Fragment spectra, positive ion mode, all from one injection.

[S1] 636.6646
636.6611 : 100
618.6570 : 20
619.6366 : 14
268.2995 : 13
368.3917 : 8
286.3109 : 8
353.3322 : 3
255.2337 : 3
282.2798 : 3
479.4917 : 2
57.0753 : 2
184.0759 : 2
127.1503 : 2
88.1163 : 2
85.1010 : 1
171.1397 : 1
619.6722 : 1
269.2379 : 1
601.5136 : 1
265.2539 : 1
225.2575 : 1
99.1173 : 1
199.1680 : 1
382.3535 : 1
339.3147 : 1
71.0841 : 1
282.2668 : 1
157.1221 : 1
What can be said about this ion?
Likely formula C42H85NO2 ([M+H]+, ion C42H86NO2+). Elutes at 560 s.
Peak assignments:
85.1010 C6H13+
99.1173 C7H15+
199.1680 C12H23O2+
225.2575 C16H33+
265.2539 C18H33O+
268.2995 C18H38N+
282.2798 C18H36NO+
286.3109 C18H40NO+
618.6570 C42H84NO+
619.6366 C42H83O2+
636.6611 precursor
Candidates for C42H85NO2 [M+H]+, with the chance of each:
N-[(2S,3R)-3-hydroxyoctadecan-2-yl]tetracosanamide, CCCCCCCCCCCCCCCCCCCCCCCC(=O)NC(C)C(O)CCCCCCCCCCCCCCC 52%
N-(1-hydroxyoctadecan-2-yl)tetracosanamide, CCCCCCCCCCCCCCCCCCCCCCCC(=O)NC(CO)CCCCCCCCCCCCCCCC 5%
something else 43%

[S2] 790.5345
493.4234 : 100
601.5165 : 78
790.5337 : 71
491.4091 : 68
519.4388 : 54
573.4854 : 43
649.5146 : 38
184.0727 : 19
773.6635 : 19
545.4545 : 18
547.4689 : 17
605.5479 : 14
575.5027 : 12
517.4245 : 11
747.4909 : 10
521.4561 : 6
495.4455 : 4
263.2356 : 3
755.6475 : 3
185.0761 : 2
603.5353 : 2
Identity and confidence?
The ion is C45H77NO8P+. Class: Glycerophospholipids. Elutes at 576 s.
Peak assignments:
184.0727 C5H15NO4P+
491.4091 C31H55O4+
493.4234 C31H57O4+
517.4245 C33H57O4+
519.4388 C33H59O4+
521.4561 C33H61O4+
545.4545 C35H61O4+
547.4689 C35H63O4+
573.4854 C37H65O4+
575.5027 C37H67O4+
601.5165 C39H69O4+
605.5479 C39H73O4+
747.4909 C43H72O8P+
790.5337 precursor

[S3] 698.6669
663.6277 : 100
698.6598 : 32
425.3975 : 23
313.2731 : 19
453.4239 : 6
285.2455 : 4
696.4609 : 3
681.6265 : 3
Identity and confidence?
Lipid: DG 16:0_24:0 (C43H84O5, [M+NH4]+). Elutes at 578 s.
Peak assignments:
313.2731 C19H37O3+
425.3975 C27H53O3+
663.6277 C43H83O4+
698.6598 precursor

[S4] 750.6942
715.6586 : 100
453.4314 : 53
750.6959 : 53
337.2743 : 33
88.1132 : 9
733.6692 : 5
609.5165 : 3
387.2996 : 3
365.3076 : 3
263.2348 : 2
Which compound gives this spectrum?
DG 18:2_26:0, C47H88O5, [M+NH4]+; diacylglycerol by its class-specific fragments. Elutes at 583 s.
Peak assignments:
88.1132 C5H14N+
337.2743 C21H37O3+
453.4314 C29H57O3+
715.6586 C47H87O4+
733.6692 C47H89O5+
750.6959 precursor

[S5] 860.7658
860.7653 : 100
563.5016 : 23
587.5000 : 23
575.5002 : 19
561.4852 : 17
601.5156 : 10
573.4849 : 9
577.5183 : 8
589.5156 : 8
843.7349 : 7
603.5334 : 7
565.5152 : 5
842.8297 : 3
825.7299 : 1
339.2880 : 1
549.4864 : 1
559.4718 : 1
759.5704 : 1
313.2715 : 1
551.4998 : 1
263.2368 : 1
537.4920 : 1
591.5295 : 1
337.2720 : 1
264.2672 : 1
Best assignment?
The ion is C54H102NO6+. Class: Glycerolipids. Elutes at 619 s.
Peak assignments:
339.2880 C21H39O3+
549.4864 C35H65O4+
559.4718 C36H63O4+
561.4852 C36H65O4+
563.5016 C36H67O4+
565.5152 C36H69O4+
573.4849 C37H65O4+
575.5002 C37H67O4+
577.5183 C37H69O4+
587.5000 C38H67O4+
589.5156 C38H69O4+
601.5156 C39H69O4+
603.5334 C39H71O4+
825.7299 C54H97O5+
860.7653 precursor

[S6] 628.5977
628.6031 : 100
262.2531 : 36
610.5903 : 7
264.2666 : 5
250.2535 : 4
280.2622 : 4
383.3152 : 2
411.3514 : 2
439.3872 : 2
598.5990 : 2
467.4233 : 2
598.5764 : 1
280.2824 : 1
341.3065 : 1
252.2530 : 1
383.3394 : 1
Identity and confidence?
Likely formula C42H79NO3 ([M+H-H2O]+, ion C42H78NO2+). Elutes at 629 s.
Peak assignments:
250.2535 C17H32N+
262.2531 C18H32N+
280.2622 C18H34NO+
610.5903 C42H76NO+
628.6031 precursor

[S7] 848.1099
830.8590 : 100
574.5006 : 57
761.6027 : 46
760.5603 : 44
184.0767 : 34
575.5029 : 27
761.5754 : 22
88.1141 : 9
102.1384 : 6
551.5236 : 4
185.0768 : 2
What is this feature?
No confident match or formula. Elutes at 634 s.

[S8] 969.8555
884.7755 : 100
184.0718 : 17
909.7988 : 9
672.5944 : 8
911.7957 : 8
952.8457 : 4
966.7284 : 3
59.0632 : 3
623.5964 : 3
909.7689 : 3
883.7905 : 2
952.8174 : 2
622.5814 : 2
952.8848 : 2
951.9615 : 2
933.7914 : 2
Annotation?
The ion is C61H113N2O6+. This ion alone may not settle the call. Elutes at 643 s.
Peak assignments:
184.0718 C9H12O4+•
672.5944 C43H78NO4+
884.7755 C56H102NO6+
909.7988 C58H105N2O5+

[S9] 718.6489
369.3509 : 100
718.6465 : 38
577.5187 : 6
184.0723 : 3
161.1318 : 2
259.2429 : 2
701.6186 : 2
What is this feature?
Fragments are those of a cholesteryl ester. Mass fits CE 22:4, C49H80O2, as [M+NH4]+. Elutes at 652 s.
Peak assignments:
369.3509 C27H45+
718.6465 precursor

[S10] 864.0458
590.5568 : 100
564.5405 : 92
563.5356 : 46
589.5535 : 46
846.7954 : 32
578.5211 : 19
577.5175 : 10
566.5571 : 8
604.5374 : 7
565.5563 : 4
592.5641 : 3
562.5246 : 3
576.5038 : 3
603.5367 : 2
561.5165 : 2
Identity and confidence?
Not annotated. Elutes at 654 s.

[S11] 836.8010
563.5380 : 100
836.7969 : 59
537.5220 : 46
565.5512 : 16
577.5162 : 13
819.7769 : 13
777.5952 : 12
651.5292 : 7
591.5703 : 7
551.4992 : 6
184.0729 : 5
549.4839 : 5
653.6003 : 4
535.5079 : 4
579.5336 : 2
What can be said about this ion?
Tentative: TG O-50:1 (C53H102O5, [M+NH4]+). (ether triacylglycerol). Elutes at 657 s.
Peak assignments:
535.5079 C35H67O3+
537.5220 C35H69O3+
563.5380 C37H71O3+
836.7969 precursor

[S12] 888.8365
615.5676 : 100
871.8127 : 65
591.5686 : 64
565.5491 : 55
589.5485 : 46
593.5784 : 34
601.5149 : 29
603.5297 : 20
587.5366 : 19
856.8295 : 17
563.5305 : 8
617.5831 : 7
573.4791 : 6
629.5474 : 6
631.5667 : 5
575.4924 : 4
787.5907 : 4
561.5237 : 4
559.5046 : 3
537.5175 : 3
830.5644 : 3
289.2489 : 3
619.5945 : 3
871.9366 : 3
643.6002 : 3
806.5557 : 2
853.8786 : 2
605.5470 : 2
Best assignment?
Ion formula probably C57H110NO5+. Elutes at 661 s.
Peak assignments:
561.5237 C37H69O3+
587.5366 C39H71O3+
591.5686 C39H75O3+
615.5676 C41H75O3+
617.5831 C41H77O3+
631.5667 C41H75O4+
871.8127 C57H107O5+

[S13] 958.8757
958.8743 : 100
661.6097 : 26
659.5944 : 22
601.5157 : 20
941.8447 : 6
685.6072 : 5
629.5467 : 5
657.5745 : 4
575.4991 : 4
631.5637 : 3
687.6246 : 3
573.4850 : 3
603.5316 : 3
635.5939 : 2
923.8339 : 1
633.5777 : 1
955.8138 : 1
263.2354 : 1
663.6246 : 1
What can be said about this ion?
The ion is C61H116NO6+. Class: Glycerolipids. Elutes at 665 s.
Peak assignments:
573.4850 C37H65O4+
601.5157 C39H69O4+
603.5316 C39H71O4+
629.5467 C41H73O4+
631.5637 C41H75O4+
635.5939 C41H79O4+
659.5944 C43H79O4+
661.6097 C43H81O4+
687.6246 C45H83O4+
958.8743 precursor

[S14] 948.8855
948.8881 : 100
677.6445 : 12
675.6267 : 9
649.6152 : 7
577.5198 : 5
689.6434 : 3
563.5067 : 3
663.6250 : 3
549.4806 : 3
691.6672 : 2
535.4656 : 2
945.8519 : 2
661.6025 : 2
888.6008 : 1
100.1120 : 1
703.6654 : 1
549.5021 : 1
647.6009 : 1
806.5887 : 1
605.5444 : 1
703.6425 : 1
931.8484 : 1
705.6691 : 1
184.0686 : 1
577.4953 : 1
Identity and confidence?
Ion formula probably C60H118NO6+. Elutes at 686 s.
Peak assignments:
563.5067 C36H67O4+
577.5198 C37H69O4+
647.6009 C42H79O4+
649.6152 C42H81O4+
661.6025 C42H79NO4+•
663.6250 C43H83O4+
675.6267 C44H83O4+
677.6445 C44H85O4+
689.6434 C45H85O4+
948.8881 precursor

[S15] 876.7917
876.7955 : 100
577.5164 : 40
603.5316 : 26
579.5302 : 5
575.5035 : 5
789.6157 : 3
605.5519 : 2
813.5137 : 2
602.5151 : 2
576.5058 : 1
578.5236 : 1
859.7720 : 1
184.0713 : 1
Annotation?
Likely formula C55H102O6 ([M+NH4]+, ion C55H106NO6+). Class: Glycerolipids. Elutes at 721 s.
Peak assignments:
575.5035 C37H67O4+
577.5164 C37H69O4+
603.5316 C39H71O4+
605.5519 C39H73O4+
876.7955 precursor

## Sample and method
Sample origin: Mus musculus
Enos background: +/+
Health: diabetic
Genotype: db/db
Material: kidney
Dataset: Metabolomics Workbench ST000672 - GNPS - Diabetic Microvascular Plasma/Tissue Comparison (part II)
